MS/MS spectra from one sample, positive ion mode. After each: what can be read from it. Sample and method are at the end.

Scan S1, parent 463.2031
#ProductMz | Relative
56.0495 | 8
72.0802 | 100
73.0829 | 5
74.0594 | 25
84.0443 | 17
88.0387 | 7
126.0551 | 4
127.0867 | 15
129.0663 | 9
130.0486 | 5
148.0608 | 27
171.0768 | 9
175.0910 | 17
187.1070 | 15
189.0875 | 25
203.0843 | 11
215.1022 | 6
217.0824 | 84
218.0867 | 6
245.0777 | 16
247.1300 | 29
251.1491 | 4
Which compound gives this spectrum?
Main product ions: 247.1300 C10H19N2O5+, 217.0824 C8H13N2O5+, 148.0608 C5H10NO4+, 72.0802 C4H10N+. Likely formula C18H30N4O10 ([M+H]+, ion C18H31N4O10+). Class: Polypeptides. RT = 214 s

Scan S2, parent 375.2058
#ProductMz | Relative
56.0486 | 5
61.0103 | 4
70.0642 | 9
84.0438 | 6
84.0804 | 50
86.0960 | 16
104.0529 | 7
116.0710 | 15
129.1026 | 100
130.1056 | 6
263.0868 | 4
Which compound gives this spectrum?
Peaks explained: 129.1026 C6H13N2O+, 84.0804 C5H10N+. Likely formula C16H30N4O4S ([M+H]+, ion C16H31N4O4S+). Class: Carboxylic acids and derivatives. RT = 214 s.
Chance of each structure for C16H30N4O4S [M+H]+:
- Met-Lys-Pro, CSCCC(N)C(=O)NC(CCCCN)C(=O)N1CCCC1C(=O)O, p=47%
- Lys-Met-Pro, CSCCC(NC(=O)C(N)CCCCN)C(=O)N1CCCC1C(=O)O, p=4%
- something else, p=49%

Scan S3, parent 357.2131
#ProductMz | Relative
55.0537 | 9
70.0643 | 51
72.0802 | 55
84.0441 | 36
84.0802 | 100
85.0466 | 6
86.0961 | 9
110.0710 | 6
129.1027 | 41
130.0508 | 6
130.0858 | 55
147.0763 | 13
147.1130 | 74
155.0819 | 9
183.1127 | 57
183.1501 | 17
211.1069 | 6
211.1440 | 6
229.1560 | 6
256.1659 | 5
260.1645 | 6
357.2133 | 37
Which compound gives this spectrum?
Fragment formulas: 147.1130 C6H15N2O2+, 84.0802 C5H10N+. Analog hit: PyroGlu-Pro-Lys | NCCCCC(NC(=O)C1CCCN1C(=O)C1CCC(=O)N1)C(=O)O | [M+H]+ | delta +2.0157 | +H2. So [M+H]+ of C16H28N4O5. The link is tentative. RT = 215 s

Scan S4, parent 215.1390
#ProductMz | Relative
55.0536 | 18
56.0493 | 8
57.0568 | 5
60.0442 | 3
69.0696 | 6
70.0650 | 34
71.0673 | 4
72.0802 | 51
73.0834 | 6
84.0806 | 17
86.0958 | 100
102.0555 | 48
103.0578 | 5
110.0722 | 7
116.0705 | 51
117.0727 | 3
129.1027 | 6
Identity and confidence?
Assigned ions: 116.0705 C5H10NO2+, 86.0958 C5H12N+, 72.0802 C4H10N+. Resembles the [M+H]+ spectrum of H-Leu-Ile-OH (CCC(C)C(NC(=O)C(N)CC(C)C)C(=O)O, m/z 245.1860); the precursor differs by -C2H6. Formula C10H18N2O3, [M+H]+. Treat the relationship as a lead only. RT = 215 s

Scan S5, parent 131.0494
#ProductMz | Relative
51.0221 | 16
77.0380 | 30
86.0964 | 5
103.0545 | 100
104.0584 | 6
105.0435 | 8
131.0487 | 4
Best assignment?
Assigned ions: 103.0545 C8H7+, 77.0380 C6H5+, 51.0221 C4H3+. The ion is C9H7O+. RT = 217 s.
Chance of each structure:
- Cinnamic acid, O=C(O)C=Cc1ccccc1 as [M+H-H2O]+, p=10%
- Indenone, O=C1C=Cc2ccccc21 as [M+H]+, p=5%
- something else, p=85%

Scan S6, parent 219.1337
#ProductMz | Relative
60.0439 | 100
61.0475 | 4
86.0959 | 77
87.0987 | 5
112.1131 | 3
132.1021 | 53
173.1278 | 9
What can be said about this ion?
Losses: CH2O2 (formic acid (or H2O + CO)) to 173.1278, C3H5NO2 (a serine residue) to 132.1021. Diagnostic: 86.0959 leucine/isoleucine immonium. C9H18N2O4, seen as [M+H]+. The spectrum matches Serylleucine, CC(C)CC(NC(=O)C(N)CO)C(=O)O (MSI level 2). Stereochemistry is not determined. Compound class: Organic acids and derivatives > Carboxylic acids and derivatives. RT = 217 s

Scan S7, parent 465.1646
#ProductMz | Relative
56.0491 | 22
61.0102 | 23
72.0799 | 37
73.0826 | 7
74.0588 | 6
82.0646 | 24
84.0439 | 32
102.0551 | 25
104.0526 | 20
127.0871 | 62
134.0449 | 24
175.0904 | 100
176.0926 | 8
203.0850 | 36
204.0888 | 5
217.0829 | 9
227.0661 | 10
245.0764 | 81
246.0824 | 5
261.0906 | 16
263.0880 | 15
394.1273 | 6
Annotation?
Fragments: 245.0764 C9H13N2O6+, 175.0904 C7H15N2OS+, 127.0871 C6H11N2O+, 72.0799 C4H10N+. Likely formula C17H28N4O9S ([M+H]+, ion C17H29N4O9S+). Class: Polypeptides. RT = 218 s.
Chance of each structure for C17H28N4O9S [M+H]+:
- CSCCC(NC(=O)C(C)N)C(=O)NC(CCC(=O)O)C(=O)NC(CC(=O)O)C(=O)O (in silico), p=17%
- something else, p=83%

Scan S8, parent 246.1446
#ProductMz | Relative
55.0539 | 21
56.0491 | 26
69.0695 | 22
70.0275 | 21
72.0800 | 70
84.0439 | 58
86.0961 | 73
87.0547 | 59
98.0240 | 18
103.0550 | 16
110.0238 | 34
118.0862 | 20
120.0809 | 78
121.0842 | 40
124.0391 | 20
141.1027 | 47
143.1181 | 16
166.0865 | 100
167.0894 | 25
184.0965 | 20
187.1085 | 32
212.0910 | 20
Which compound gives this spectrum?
Fragments: 166.0865 C9H12NO2+, 120.0809 C8H10N+, 86.0961 C5H12N+, 72.0800 C4H10N+. Likely formula C10H19N3O4 ([M+H]+, ion C10H20N3O4+). Class: Carboxylic acids and derivatives. RT = 218 s

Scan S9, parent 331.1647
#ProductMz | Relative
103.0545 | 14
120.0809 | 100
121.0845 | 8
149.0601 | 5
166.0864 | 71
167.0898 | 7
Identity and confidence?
Peaks explained: 166.0864 C9H12NO2+, 120.0809 C8H10N+, 103.0545 C8H7+. The ion is C18H23N2O4+. Class: Carboxylic acids and derivatives. RT = 219 s

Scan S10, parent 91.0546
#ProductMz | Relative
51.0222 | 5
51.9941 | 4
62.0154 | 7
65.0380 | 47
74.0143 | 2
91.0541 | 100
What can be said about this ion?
Fragments: 65.0380 C5H5+, 51.0222 C4H3+. The ion is C7H7+. RT = 220 s

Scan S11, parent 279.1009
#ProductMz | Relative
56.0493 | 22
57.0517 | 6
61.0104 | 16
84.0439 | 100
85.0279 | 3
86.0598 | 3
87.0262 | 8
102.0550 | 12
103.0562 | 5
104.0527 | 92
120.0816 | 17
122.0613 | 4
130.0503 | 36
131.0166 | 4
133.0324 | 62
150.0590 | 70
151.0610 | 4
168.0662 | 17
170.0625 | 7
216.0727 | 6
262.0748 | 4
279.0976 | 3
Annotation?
Peaks explained: 150.0590 C5H12NO2S+, 133.0324 C5H9O2S+, 104.0527 C4H10NS+, 84.0439 C4H6NO+. [M+H]+, C10H18N2O5S, CSCCC(N=C(O)CCC(N)C(=O)O)C(=O)O, gamma-Glutamylmethionine [level 2]. (Carboxylic acids and derivatives). RT = 222 s

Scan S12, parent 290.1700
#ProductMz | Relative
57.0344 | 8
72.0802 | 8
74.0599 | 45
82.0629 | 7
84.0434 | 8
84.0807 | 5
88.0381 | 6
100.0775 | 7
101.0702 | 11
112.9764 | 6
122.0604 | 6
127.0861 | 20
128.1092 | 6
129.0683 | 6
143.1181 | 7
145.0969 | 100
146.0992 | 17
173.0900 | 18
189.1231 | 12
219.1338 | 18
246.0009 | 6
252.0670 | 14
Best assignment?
Fragments: 145.0969 C6H13N2O2+, 74.0599 C3H8NO+. Likely formula C12H23N3O5 ([M+H]+, ion C12H24N3O5+). Class: Carboxylic acids and derivatives. RT = 222 s.
Chance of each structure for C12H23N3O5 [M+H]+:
- Thr-Ala-Val, CC(NC(=O)C(N)C(C)O)C(=O)NC(C(=O)O)C(C)C, p=52%
- something else, p=48%

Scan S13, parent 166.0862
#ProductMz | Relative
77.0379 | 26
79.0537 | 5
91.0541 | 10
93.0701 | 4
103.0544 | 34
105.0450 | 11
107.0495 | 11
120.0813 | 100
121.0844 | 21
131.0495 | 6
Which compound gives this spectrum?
Peaks explained: 120.0813 C8H10N+, 103.0544 C8H7+, 77.0379 C6H5+. [M+H]+, C9H11NO2, NC(Cc1ccccc1)C(=O)O, Phenylalanine [level 2]. Compound class: Carboxylic acids and derivatives. RT = 227 s

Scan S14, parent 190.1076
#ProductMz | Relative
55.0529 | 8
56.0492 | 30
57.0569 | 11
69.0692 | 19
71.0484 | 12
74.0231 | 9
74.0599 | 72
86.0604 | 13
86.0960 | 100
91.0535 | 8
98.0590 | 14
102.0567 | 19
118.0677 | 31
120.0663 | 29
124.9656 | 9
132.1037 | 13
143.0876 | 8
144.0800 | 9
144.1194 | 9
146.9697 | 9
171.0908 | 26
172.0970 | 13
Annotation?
Fragment formulas: 86.0960 C5H12N+, 74.0599 C3H8NO+, 56.0492 C3H6N+. The ion is C8H16NO4+. Class: Carboxylic acids and derivatives. RT = 229 s

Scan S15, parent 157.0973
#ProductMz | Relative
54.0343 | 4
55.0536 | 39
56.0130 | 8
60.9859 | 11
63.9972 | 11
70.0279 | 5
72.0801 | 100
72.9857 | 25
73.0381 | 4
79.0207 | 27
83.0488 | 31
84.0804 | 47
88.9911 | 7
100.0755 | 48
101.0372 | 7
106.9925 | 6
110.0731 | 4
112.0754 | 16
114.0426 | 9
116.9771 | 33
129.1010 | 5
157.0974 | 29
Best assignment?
Assigned ions: 100.0755 C5H10NO+, 84.0804 C5H10N+, 72.0801 C4H10N+, 55.0536 C4H7+. Likely formula C7H12N2O2 ([M+H]+, ion C7H13N2O2+). Class: Carboxylic acids and derivatives. RT = 236 s

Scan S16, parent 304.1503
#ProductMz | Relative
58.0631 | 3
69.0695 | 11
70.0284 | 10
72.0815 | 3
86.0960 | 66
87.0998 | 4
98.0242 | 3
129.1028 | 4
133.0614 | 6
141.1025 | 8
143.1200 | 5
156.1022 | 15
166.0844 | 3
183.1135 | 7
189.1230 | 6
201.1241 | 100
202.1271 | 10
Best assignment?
Peaks explained: 201.1241 C9H17N2O3+, 156.1022 C8H14NO2+, 86.0960 C5H12N+, 69.0695 C5H9+. Likely formula C12H21N3O6 ([M+H]+, ion C12H22N3O6+). Class: Polypeptides. RT = 239 s.
Chance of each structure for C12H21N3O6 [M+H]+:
- Asp-Ile-Gly, CCC(C)C(NC(=O)C(N)CC(=O)O)C(=O)NCC(=O)O, p=50%
- something else, p=50%

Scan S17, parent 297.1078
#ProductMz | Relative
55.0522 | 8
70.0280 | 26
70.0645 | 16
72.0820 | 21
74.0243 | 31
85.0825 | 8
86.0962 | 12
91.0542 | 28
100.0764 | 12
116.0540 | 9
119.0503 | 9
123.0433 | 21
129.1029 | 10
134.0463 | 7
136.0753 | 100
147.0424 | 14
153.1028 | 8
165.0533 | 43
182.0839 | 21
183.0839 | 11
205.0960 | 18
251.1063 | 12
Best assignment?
Peaks explained: 136.0753 C8H10NO+, 74.0243 C2H4NO2+. Likely formula C13H16N2O6 ([M+H]+, ion C13H17N2O6+). Class: Carboxylic acids and derivatives. RT = 245 s.
Chance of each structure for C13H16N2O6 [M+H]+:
- Aspartyltyrosine, NC(CC(=O)O)C(=O)NC(Cc1ccc(O)cc1)C(=O)O, p=33%
- NC(CC(=O)NC(Cc1ccc(O)cc1)C(=O)O)C(=O)O, p=11%
- something else, p=56%

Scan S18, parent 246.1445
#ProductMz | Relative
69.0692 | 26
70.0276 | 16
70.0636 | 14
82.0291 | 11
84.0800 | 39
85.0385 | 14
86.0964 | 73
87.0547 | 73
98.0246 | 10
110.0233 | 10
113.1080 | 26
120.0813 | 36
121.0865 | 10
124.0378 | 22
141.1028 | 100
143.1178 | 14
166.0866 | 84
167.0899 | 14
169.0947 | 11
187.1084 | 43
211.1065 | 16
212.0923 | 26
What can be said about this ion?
Fragments: 187.1084 C8H15N2O3+, 166.0866 C9H12NO2+, 141.1028 C7H13N2O+, 87.0547 C3H7N2O+, 86.0964 C5H12N+, 84.0800 C5H10N+. Likely formula C10H19N3O4 ([M+H]+, ion C10H20N3O4+). Class: Carboxylic acids and derivatives. RT = 245 s.
Chance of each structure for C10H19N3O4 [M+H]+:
- Asparaginyl-Isoleucine, CCC(C)C(NC(=O)C(N)CC(N)=O)C(=O)O, p=8%
- Asn-Leu, CC(C)CC(NC(=O)C(N)CC(N)=O)C(=O)O, p=6%
- something else, p=86%

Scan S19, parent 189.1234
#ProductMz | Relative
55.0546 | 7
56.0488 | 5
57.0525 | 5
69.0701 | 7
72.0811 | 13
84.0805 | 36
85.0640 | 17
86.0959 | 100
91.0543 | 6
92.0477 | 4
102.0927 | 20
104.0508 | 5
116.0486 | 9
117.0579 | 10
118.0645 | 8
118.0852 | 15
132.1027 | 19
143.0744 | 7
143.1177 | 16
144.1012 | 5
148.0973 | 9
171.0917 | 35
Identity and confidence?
Peaks explained: 143.1177 C7H15N2O+, 132.1027 C6H14NO2+, 86.0959 C5H12N+, 85.0640 C5H9O+, 84.0805 C5H10N+, 72.0811 C4H10N+. Likely formula C8H16N2O3 ([M+H]+, ion C8H17N2O3+). Class: Carboxylic acids and derivatives. RT = 247 s.
Chance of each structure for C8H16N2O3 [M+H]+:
- Gly-Ile, CCC(C)C(NC(=O)CN)C(=O)O, p=14%
- something else, p=86%

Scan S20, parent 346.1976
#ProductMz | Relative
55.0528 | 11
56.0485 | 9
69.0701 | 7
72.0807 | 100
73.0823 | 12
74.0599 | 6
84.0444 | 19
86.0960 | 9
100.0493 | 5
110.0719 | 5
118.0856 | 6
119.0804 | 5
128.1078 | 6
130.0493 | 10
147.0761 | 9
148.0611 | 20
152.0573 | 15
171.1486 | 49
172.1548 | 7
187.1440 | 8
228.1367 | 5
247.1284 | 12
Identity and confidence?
Main product ions: 171.1486 C9H19N2O+, 72.0807 C4H10N+. Likely formula C15H27N3O6 ([M+H]+, ion C15H28N3O6+). RT = 248 s.
Chance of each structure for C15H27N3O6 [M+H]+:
- Val-Val-Glu, CC(C)C(N)C(=O)NC(C(=O)NC(CCC(=O)O)C(=O)O)C(C)C, p=43%
- Val-Glu-Val, CC(C)C(N)C(=O)NC(CCC(=O)O)C(=O)NC(C(=O)O)C(C)C, p=4%
- something else, p=53%

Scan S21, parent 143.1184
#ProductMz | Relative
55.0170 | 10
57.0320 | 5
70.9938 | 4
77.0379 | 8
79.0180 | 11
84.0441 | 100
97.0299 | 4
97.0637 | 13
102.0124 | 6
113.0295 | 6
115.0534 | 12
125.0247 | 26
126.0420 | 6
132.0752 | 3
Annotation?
Peaks explained: 84.0441 C4H6NO+, 77.0379 C6H5+, 55.0170 C3H3O+. The ion is C7H15N2O+. May be an in-source fragment. RT = 248 s

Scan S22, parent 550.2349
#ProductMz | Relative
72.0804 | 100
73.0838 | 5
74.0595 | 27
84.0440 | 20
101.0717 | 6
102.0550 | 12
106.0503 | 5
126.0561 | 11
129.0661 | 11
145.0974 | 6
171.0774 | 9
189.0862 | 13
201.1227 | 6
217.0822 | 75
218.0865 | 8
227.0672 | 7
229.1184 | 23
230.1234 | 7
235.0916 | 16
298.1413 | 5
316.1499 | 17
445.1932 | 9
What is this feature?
Assigned ions: 217.0822 C8H13N2O5+, 74.0595 C3H8NO+, 72.0804 C4H10N+. Likely formula C21H35N5O12 ([M+H]+, ion C21H36N5O12+). Class: Carboxylic acids and derivatives. RT = 253 s.
Chance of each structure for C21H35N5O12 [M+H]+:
- CC(C)C(NC(=O)C(CC(=O)O)NC(=O)C(N)C(C)O)C(=O)NC(CCC(=O)O)C(=O)NC(CO)C(=O)O (in silico), p=13%
- something else, p=87%

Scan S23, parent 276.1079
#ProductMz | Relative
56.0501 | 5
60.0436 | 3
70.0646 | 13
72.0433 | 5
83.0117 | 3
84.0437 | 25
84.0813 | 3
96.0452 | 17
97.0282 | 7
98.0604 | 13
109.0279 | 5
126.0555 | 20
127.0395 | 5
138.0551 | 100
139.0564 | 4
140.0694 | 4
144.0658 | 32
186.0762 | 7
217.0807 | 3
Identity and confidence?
Fragment formulas: 144.0658 C6H10NO3+, 138.0551 C7H8NO2+, 126.0555 C6H8NO2+, 96.0452 C5H6NO+, 84.0437 C4H6NO+, 70.0646 C4H8N+. The ion is C11H18NO7+. Class: Organooxygen compounds. RT = 253 s

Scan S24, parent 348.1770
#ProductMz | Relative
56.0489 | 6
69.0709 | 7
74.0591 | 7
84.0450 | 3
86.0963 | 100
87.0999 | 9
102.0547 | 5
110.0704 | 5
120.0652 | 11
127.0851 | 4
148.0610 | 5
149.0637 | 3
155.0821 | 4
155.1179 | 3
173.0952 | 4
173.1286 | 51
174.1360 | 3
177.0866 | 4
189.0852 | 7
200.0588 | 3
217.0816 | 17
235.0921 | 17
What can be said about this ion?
Fragments: 235.0921 C8H15N2O6+, 217.0816 C8H13N2O5+, 173.1286 C8H17N2O2+, 86.0963 C5H12N+. Likely formula C14H25N3O7 ([M+H]+, ion C14H26N3O7+). RT = 256 s

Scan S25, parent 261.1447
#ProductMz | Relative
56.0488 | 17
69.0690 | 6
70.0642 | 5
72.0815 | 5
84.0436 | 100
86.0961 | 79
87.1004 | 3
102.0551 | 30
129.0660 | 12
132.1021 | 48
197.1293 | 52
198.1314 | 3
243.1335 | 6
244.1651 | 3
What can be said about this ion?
Fragments: 86.0961 C5H12N+, 84.0436 C4H6NO+. Likely formula C11H20N2O5 ([M+H]+, ion C11H21N2O5+). Class: Carboxylic acids and derivatives. RT = 258 s.
Chance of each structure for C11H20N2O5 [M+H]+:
- glutamylisoleucine, CCC(C)C(NC(=O)C(N)CCC(=O)O)C(=O)O, p=42%
- Glu-Leu, CC(C)CC(NC(=O)C(N)CCC(=O)O)C(=O)O, p=3%
- gamma-Glu-Ile, CCC(C)C(NC(=O)CCC(N)C(=O)O)C(=O)O, p=3%
- something else, p=52%

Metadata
Sample origin: Pseudomonas aeruginosa
MS platform: timsTOF Pro
Strain: isolate F2165
Material: bacterial cell pellet
Time: grown to OD600 about 2
Medium: LB medium
Method: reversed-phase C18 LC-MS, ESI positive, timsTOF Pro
Extract: methanol
Data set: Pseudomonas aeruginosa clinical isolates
